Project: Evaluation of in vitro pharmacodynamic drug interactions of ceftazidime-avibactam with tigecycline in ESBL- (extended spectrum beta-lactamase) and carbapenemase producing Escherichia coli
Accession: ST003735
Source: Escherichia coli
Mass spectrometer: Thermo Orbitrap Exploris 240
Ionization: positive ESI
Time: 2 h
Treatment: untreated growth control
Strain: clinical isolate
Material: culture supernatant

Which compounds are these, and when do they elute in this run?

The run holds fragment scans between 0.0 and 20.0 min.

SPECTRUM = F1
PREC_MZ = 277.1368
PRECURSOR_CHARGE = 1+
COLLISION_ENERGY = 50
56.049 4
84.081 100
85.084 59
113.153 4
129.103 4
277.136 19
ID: C9H22N2NaO6+; most likely C9H22N2O6 as [M+Na]+. No structure assigned. Another ion of the same compound would help confirm this. RT 15.1 min.
Peaks:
  277.136 precursor
  129.103 C6H13N2O+
  84.081 C5H10N+

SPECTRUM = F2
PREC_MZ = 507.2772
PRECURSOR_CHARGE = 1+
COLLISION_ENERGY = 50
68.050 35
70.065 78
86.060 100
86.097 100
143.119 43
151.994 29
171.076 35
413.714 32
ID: Ion formula C20H39N6O9+; adduct and structure open. Another ion of the same compound would help confirm this. RT 13.3 min.
Peaks:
  171.076 C7H11N2O3+
  143.119 C7H15N2O+
  86.097 C5H12N+
  86.060 C4H8NO+
  70.065 C4H8N+
  68.050 C4H6N+

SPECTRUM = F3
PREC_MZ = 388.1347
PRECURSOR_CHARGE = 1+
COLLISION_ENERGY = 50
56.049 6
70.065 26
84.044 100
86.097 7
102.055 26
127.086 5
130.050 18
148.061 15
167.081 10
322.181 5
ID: Ion formula probably C15H22N3O9+. RT 10.2 min.
Candidates, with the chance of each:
  H-Glu-Glu-Glu-OH, NC(CCC(=O)O)C(=O)NC(CCC(=O)O)C(=O)NC(CCC(=O)O)C(=O)O as [M+H-H2O]+: 0.30
  O=C(O)CCC(NC(=O)C(CCC(=O)O)NC(=O)C1CCC(=O)N1)C(=O)O as [M+H]+ (in silico): 0.06
  none of these: 0.64
Peaks:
  167.081 C8H11N2O2+
  148.061 C5H10NO4+
  130.050 C5H8NO3+
  127.086 C6H11N2O+
  102.055 C4H8NO2+
  86.097 C5H12N+
  84.044 C4H6NO+
  70.065 C4H8N+
  56.049 C3H6N+

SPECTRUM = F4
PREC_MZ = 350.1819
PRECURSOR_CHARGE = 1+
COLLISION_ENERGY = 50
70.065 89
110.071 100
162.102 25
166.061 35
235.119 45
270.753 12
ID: C16H24N5O4+; most likely C16H23N5O4 as [M+H]+. No structure assigned. RT 10.6 min.
Candidates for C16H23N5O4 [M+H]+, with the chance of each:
  O=C(NC(Cc1cnc[nH]1)C(=O)N1CCCC1C(=O)O)C1CCCN1: 0.46
  NC(Cc1cnc[nH]1)C(=O)N1CCCC1C(=O)N1CCCC1C(=O)O: 0.22
  none of these: 0.32
Peaks:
  235.119 C11H15N4O2+
  166.061 C7H8N3O2+
  162.102 C9H12N3+
  110.071 C5H8N3+
  70.065 C4H8N+

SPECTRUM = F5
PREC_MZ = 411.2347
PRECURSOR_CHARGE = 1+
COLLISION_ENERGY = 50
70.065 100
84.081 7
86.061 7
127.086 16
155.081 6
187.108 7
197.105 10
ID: Ion formula C18H31N6O5+; adduct and structure open. Another ion of the same compound would help confirm this. RT 10.4 min.
Peaks:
  187.108 C8H15N2O3+
  155.081 C7H11N2O2+
  127.086 C6H11N2O+
  86.061 C4H8NO+
  84.081 C5H10N+
  70.065 C4H8N+

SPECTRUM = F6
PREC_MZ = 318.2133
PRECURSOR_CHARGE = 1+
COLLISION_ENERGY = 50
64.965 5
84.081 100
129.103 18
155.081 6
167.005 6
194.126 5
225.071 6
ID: Ion formula C13H28N5O4+; adduct and structure open. Another ion of the same compound would help confirm this. RT 13.9 min.
Peaks:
  194.126 C5H16N5O3+
  155.081 C7H11N2O2+
  129.103 C6H13N2O+
  84.081 C5H10N+

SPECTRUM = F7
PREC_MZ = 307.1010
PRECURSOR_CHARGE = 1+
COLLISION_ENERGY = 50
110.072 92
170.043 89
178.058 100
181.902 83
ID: C11H16N4NaO5+; most likely C11H16N4O5 as [M+Na]+. No structure assigned. Another ion of the same compound would help confirm this. RT 13.5 min.
Peaks:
  178.058 C6H9N3NaO2+

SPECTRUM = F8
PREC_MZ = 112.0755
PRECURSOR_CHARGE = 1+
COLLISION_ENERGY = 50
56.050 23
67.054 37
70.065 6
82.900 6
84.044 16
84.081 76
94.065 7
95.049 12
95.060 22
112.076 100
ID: Ion formula C6H10NO+; adduct and structure open. RT 13.3 min.
Peaks:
  112.076 precursor
  95.049 C6H7O+ (NH3 lost)
  94.065 C6H8N+ (H2O lost)
  84.081 C5H10N+ (CO lost)
  84.044 C4H6NO+ (C2H4 lost)
  70.065 C4H8N+ (C2H2O lost)
  67.054 C5H7+ (CH3NO lost)
  56.050 C3H6N+ (C3H4O lost)

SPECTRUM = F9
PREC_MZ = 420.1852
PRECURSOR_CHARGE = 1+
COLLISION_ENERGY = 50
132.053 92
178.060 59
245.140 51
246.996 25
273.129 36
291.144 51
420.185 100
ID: C17H27N5NaO6+; most likely C17H27N5O6 as [M+Na]+. No structure assigned. RT 10.4 min.
Peaks:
  420.185 precursor
  291.144 C14H22NNaO4+•
  245.140 C13H17N4O+
  132.053 C5H7N3Na+

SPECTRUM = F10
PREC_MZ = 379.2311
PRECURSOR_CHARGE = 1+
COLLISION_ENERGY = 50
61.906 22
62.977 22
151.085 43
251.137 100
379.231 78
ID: C17H32N4NaO4+; most likely C17H32N4O4 as [M+Na]+. No structure assigned. Another ion of the same compound would help confirm this. RT 10.2 min.
Peaks:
  379.231 precursor
  251.137 C11H20N2NaO3+
  151.085 C6H12N2NaO+

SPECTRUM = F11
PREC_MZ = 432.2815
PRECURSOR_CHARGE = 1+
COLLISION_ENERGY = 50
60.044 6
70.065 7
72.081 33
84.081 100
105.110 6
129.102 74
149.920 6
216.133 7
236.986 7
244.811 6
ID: C19H38N5O6+; most likely C19H37N5O6 as [M+H]+. No structure assigned. RT 11.8 min.
Peaks:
  216.133 C9H18N3O3+
  129.102 C6H13N2O+
  84.081 C5H10N+
  72.081 C4H10N+
  70.065 C4H8N+
  60.044 C2H6NO+

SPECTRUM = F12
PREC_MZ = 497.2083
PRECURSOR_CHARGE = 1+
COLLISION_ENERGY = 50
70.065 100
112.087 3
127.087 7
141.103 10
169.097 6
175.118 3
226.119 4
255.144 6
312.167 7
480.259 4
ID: C18H33N4O12+; most likely C9H16N2O6 as [2M+H]+. No structure assigned. Another ion of the same compound would help confirm this. RT 11.6 min.
Peaks:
  226.119 C10H16N3O3+
  169.097 C8H13N2O2+
  141.103 C7H13N2O+
  127.087 C6H11N2O+
  70.065 C4H8N+
